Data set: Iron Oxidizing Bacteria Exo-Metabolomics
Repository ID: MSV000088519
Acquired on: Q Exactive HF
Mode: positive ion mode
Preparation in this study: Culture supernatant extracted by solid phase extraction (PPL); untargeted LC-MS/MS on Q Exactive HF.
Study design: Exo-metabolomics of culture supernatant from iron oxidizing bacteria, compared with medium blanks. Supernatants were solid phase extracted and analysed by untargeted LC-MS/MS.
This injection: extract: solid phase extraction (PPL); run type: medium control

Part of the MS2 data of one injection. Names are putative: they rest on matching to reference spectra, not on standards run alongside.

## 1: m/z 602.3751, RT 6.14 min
s, over 40%: 215.1282 [C11H19O4+]. m, 10 to 40%: 74.0971; 89.0602 [C4H9O2+]; 133.0858 [C6H13O3+]; 259.1553 [C13H23O5+]. w, up to 10%: 97.1015 [C7H13+]; 113.8765; 125.0966 [C8H13O+]; 171.1481; 197.1175 [C11H17O3+]; 202.0101; 303.1796; 334.3433; 476.0670.
ID: Likely formula C27H52O13 ([M+NH4]+, ion C27H56NO13+).
Chance of each structure for C27H52O13 [M+NH4]+: O=C(O)CCCCCCCC(=O)OCCOCCOCCOCCOCCOCCOCCOCCOCCO (in silico) (15%) | O=C(CCCCCCCC(=O)OCCOCCOCCOCCOCCO)OCCOCCOCCOCCO (in silico) (7%) | something else (78%)

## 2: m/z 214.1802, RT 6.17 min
s, over 40%: 81.0705 [C6H9+]; 123.1172 [C9H15+ (loss of C3H9NO2)]; 214.1805 [C12H24NO2+ (precursor)]. m, 10 to 40%: 57.0705 [C4H9+]; 67.0549 [C5H7+]; 71.0860 [C5H11+]; 72.0449 [C3H6NO+]; 95.0858 [C7H11+]; 128.9510; 133.1014 [C10H13+ (loss of C2H11NO2)]; 151.1118 [C10H15O+ (loss of C2H9NO)]; 190.9856. w, up to 10%: 85.0657 [C5H9O+]; 90.9481; 109.1014 [C8H13+]; 141.0002; 146.9616; 169.1221 [C10H17O2+ (loss of C2H7N)].
ID: Ion formula C12H24NO2+; adduct and structure open.

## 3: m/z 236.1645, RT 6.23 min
s, over 40%: 208.1695 [C13H22NO+ (loss of CO)]; 236.1644 [C14H22NO2+ (precursor)]. m, 10 to 40%: 134.0965 [C9H12N+]; 190.1589 [C13H20N+ (loss of CH2O2)]. w, up to 10%: 57.0706 [C4H9+]; 109.1016 [C8H13+]; 148.1119 [C10H14N+ (loss of C4H8O2)]; 149.1325 [C11H17+ (loss of C3H5NO2)].
ID: Likely formula C14H21NO2 ([M+H]+, ion C14H22NO2+).

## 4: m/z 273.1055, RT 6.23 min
s, over 40%: 106.0655 [C7H8N+]; 273.1055 [C15H17N2OS+ (precursor)]. m, 10 to 40%: 71.0610 [C3H7N2+]; 107.0733 [C7H9N+•]; 118.0654 [C8H8N+]; 134.0601 [C8H8NO+]; 138.0373 [C7H8NS+]. w, up to 10%: 79.0548 [C6H7+]; 81.0704 [C6H9+]; 94.0656 [C6H8N+]; 97.0111 [C5H5S+]; 109.0112; 147.0916 [C9H11N2+]; 150.0372 [C8H8NS+]; 166.0322 [C8H8NOS+]; 179.0637 [C9H11N2S+ (loss of C6H6O)]; 180.0714; 223.1230 [C15H15N2+ (loss of H2OS)].
ID: Likely formula C15H16N2OS ([M+H]+, ion C15H17N2OS+).

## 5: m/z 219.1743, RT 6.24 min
s, over 40%: 219.1743 [C15H23O+ (precursor)]. m, 10 to 40%: 159.1169 [C12H15+ (loss of C3H8O)]; 203.1431 [C14H19O+ (loss of CH4)]. w, up to 10%: 81.0704 [C6H9+]; 105.0703 [C8H9+]; 119.0860 [C9H11+]; 121.1014 [C9H13+ (loss of C6H10O)]; 131.0854 [C10H11+ (loss of C5H12O)]; 133.1010 [C10H13+ (loss of C5H10O)]; 145.1012 [C11H13+ (loss of C4H10O)]; 157.1010 [C12H13+ (loss of C3H10O)]; 161.0965 [C11H13O+ (loss of C4H10)]; 161.1325 [C12H17+ (loss of C3H6O)]; 172.9924; 173.1321; 183.1171; 196.0091; 201.1271.
ID: Ion formula C15H23O+; adduct and structure open.
Chance of each structure for C15H24O2 [M+H-H2O]+: 3,5-Di-tert-butyl-4-hydroxybenzyl alcohol, CC(C)(C)c1cc(CO)cc(C(C)(C)C)c1O (16%) | Geranyl tiglate, CC=C(C)C(=O)OCC=C(C)CCC=C(C)C (10%) | 2,6-di-tert-butyl-4-methoxyphenol, COc1cc(C(C)(C)C)c(O)c(C(C)(C)C)c1 (7%) | something else (67%)

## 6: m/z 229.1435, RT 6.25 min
s, over 40%: 81.0704 [C6H9+]; 147.1167 [C11H15+ (loss of CH6O4)]; 165.1275 [C11H17O+ (loss of CH2O2 + H2O)]; 229.1430 [C12H21O4+ (precursor)]. m, 10 to 40%: 67.0549 [C5H7+]; 69.0707 [C5H9+]; 79.0549 [C6H7+]; 91.0547 [C7H7+]; 95.0859 [C7H11+]; 97.0654 [C6H9O+]; 105.0703 [C8H9+]; 107.0859 [C8H11+]; 119.0862 [C9H11+]; 121.1014 [C9H13+]; 123.1171 [C9H15+]; 133.1010 [C10H13+ (loss of C2H8O4)]; 157.1010 [C12H13+ (loss of H8O4)]; 175.1122 [C12H15O+ (loss of 3 H2O)].
ID: [M+H]+ of FA 12:2;O2, C12H20O4; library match, given at the level the spectrum supports.

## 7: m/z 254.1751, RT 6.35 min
s, over 40%: 195.1381 [C12H19O2+ (loss of C2H5NO)]. m, 10 to 40%: 57.0706 [C4H9+]; 109.1015 [C8H13+]; 135.0808 [C9H11O+]; 137.0963 [C9H13O+]; 139.0753 [C8H11O2+]; 149.1326 [C11H17+]; 151.1483 [C11H19+]; 177.1273 [C12H17O+ (loss of C2H7NO2)]; 180.1018 [C10H14NO2+ (loss of C4H10O)]. w, up to 10%: 95.0861 [C7H11+]; 125.0966 [C8H13O+]; 153.0913 [C9H13O2+]; 167.1431 [C11H19O+ (loss of C3H5NO2)]; 191.1434 [C13H19O+ (loss of CH5NO2)]; 193.1589 [C13H21O+ (loss of CH3NO2)]; 219.1382 [C14H19O2+ (loss of H2O + NH3)]; 237.1486 [C14H21O3+ (loss of NH3)].
ID: Likely formula C14H23NO3 ([M+H]+, ion C14H24NO3+).
Chance of each structure for C14H23NO3 [M+H]+: 2-(2,4-ditert-butyl-5-oxofuran-2-yl)acetamide, CC(C)(C)C1=CC(CC(N)=O)(C(C)(C)C)OC1=O (21%) | something else (79%)

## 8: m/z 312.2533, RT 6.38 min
s, over 40%: 74.0970 [C4H12N+]; 129.0699 [C10H9+]; 294.2429 [C18H32NO2+ (loss of H2O)]. m, 10 to 40%: 57.0706 [C4H9+]; 62.0607 [C2H8NO+]; 67.0549 [C5H7+]; 81.0704 [C6H9+]; 95.0862 [C7H11+]; 99.0806 [C6H11O+]; 113.0603 [C6H9O2+]; 114.0916 [C6H12NO+]; 137.1324 [C10H17+]; 142.0866 [C7H12NO2+]; 143.0858 [C11H11+]; 218.2587; 249.1853 [C16H25O2+ (loss of C2H9NO)]; 265.1586; 312.2539 [C18H34NO3+ (precursor)].
ID: Ion formula C18H34NO3+; adduct and structure open.
